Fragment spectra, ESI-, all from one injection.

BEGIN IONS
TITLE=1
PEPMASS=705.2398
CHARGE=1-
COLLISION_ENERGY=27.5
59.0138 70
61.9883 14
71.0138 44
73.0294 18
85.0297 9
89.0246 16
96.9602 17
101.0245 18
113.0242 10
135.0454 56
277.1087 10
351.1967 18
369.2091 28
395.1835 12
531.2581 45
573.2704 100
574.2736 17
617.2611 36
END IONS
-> The ion is C34H41O16-.
Annotated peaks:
  59.0138: C2H3O2-
  71.0138: C3H3O2-
  73.0294: C3H5O2-
  85.0297: C4H5O2-
  89.0246: C3H5O3-
  101.0245: C4H5O3-
  113.0242: C5H5O3-
  135.0454: C8H7O2-
  277.1087: C15H17O5-
  351.1967: C23H27O3-
  369.2091: C23H29O4-
  573.2704: C31H41O10- (loss of C3O6)
  617.2611: C32H41O12- (loss of C2O4)

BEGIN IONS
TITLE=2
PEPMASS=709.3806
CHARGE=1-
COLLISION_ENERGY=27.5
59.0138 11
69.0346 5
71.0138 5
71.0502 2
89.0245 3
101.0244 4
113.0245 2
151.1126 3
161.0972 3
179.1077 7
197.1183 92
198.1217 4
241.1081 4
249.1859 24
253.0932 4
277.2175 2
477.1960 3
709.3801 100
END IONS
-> Likely formula C37H58O13 ([M-H]-, ion C37H57O13-).
Annotated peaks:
  59.0138: C2H3O2-
  69.0346: C4H5O-
  71.0138: C3H3O2-
  101.0244: C4H5O3-
  179.1077: C11H15O2-
  197.1183: C11H17O3-
  241.1081: C12H17O5-
  249.1859: C16H25O2-
  253.0932: C9H17O8-
  709.3801: C37H57O13- precursor

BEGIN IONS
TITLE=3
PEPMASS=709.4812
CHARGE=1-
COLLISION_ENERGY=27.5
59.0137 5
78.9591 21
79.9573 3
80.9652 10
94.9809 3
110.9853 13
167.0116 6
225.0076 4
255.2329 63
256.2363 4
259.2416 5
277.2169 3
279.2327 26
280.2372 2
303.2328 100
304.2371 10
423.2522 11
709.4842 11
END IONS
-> Likely formula C40H71O8P ([M-H]-, ion C40H70O8P-).
Chance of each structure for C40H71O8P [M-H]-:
  CCCCCC=CCC=CCC=CCC=CCCCC(=O)OC(COC(=O)CCCCCCCCCCCCCCC)COP(=O)(O)OC (in silico) (0.16)
  CCC=CCC=CCC=CCCCCCCCC(=O)OC(COC(=O)CCCCCCCC=CCCCCCCCC)COP(=O)(O)OC (0.11)
  CCCCCC=CCC=CCC=CCC=CCCCC(=O)OC(COC(=O)CCCCCCCCCCCCCCC)COP(=O)(O)CO (0.04)
  CCCCC=CCCCCCCCC(=O)OCC(COP(=O)(O)OC)OC(=O)CCCCCCCCC=CCC=CCC=CCCCCC (0.04)
  CCC=CCC=CCC=CCC=CCCCCCCC(=O)OC(COC(=O)CCCCCCCCCCCCCC)COP(=O)(O)OCC (0.04)
  none of these (0.61)
Annotated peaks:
  59.0137: C2H3O2-
  78.9591: O3P-
  110.9853: CH4O4P-
  167.0116: C4H8O5P-
  255.2329: C16H31O2-
  279.2327: C18H31O2-
  303.2328: C20H31O2-
  423.2522: C20H40O7P-
  709.4842: C40H70O8P- precursor

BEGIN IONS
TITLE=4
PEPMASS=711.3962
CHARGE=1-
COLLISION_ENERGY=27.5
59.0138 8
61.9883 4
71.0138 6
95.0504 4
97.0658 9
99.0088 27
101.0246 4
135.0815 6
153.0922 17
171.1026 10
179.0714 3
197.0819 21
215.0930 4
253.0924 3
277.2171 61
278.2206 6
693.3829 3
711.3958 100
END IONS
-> Likely formula C37H60O13 ([M-H]-, ion C37H59O13-).
Annotated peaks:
  59.0138: C2H3O2-
  71.0138: C3H3O2-
  95.0504: C6H7O-
  97.0658: C6H9O-
  99.0088: C4H3O3-
  101.0246: C4H5O3-
  135.0815: C9H11O-
  153.0922: C9H13O2-
  171.1026: C9H15O3-
  179.0714: C10H11O3-
  197.0819: C10H13O4-
  215.0930: C10H15O5-
  277.2171: C18H29O2-
  711.3958: C37H59O13- precursor

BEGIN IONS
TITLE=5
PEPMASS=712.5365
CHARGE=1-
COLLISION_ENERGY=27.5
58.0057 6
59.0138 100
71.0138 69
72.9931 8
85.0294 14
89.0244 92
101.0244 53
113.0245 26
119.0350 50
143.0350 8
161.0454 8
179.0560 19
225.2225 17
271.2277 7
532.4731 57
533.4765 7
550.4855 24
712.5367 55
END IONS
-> Likely formula C40H75NO9 ([M-H]-, ion C40H74NO9-).
Annotated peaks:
  59.0138: C2H3O2-
  71.0138: C3H3O2-
  72.9931: C2HO3-
  85.0294: C4H5O2-
  89.0244: C3H5O3-
  101.0244: C4H5O3-
  113.0245: C5H5O3-
  119.0350: C4H7O4-
  143.0350: C6H7O4-
  161.0454: C6H9O5-
  179.0560: C6H11O6-
  225.2225: C15H29O-
  271.2277: C16H31O3-
  550.4855: C34H64NO4- (loss of C6H10O5)
  712.5367: C40H74NO9- precursor

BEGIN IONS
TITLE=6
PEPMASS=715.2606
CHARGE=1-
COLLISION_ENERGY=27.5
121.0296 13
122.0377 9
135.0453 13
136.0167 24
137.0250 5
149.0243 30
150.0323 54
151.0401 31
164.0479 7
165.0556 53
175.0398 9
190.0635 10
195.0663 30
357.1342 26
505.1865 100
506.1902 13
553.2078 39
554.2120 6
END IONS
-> Likely formula C36H44O15 ([M-H]-, ion C36H43O15-). Likely class: Lignan glycosides.
Annotated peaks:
  121.0296: C7H5O2-
  135.0453: C8H7O2-
  136.0167: C7H4O3-•
  137.0250: C7H5O3-
  149.0243: C8H5O3-
  150.0323: C8H6O3-•
  151.0401: C8H7O3-
  165.0556: C9H9O3-
  175.0398: C10H7O3-
  190.0635: C11H10O3-•
  195.0663: C10H11O4-
  357.1342: C20H21O6-
  505.1865: C29H29O8-
  553.2078: C30H33O10- (loss of C6H10O5)

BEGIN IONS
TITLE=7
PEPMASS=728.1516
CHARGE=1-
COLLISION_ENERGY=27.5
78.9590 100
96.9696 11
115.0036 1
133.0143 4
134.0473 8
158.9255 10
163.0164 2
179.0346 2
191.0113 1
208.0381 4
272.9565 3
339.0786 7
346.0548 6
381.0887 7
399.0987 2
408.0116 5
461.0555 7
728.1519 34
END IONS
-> Likely formula C23H37N7O14P2S ([M-H]-, ion C23H36N7O14P2S-). Likely class: Fatty Acyls.
Chance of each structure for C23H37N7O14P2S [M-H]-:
  3'-dephospho-acetyl-coenzyme A, CC(=O)SCCNC(=O)CCNC(=O)C(O)C(C)(C)COP(=O)(O)OP(=O)(O)OCC1OC(n2cnc3c(N)ncnc32)C(O)C1O (0.43)
  none of these (0.57)
Annotated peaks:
  78.9590: O3P-
  96.9696: H2O4P-
  134.0473: C5H4N5-
  728.1519: C23H36N7O14P2S- precursor

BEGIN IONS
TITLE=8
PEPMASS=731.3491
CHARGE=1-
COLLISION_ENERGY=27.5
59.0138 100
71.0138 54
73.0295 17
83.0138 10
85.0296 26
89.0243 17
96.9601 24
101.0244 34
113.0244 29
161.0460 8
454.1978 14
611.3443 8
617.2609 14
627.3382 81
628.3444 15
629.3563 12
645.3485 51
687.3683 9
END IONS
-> Likely formula C35H56O16 ([M-H]-, ion C35H55O16-).
Annotated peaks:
  59.0138: C2H3O2-
  71.0138: C3H3O2-
  73.0295: C3H5O2-
  83.0138: C4H3O2-
  85.0296: C4H5O2-
  89.0243: C3H5O3-
  101.0244: C4H5O3-
  113.0244: C5H5O3-
  161.0460: C6H9O5-
  611.3443: C32H51O11- (loss of C3H4O5)
  617.2609: C32H41O12- (loss of C3H14O4)
  627.3382: C32H51O12- (loss of C3H4O4)
  629.3563: C32H53O12- (loss of C3H2O4)

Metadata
Species named by the depositors: Adiantum capillus-veneris
MS platform: Q Exactive
Title: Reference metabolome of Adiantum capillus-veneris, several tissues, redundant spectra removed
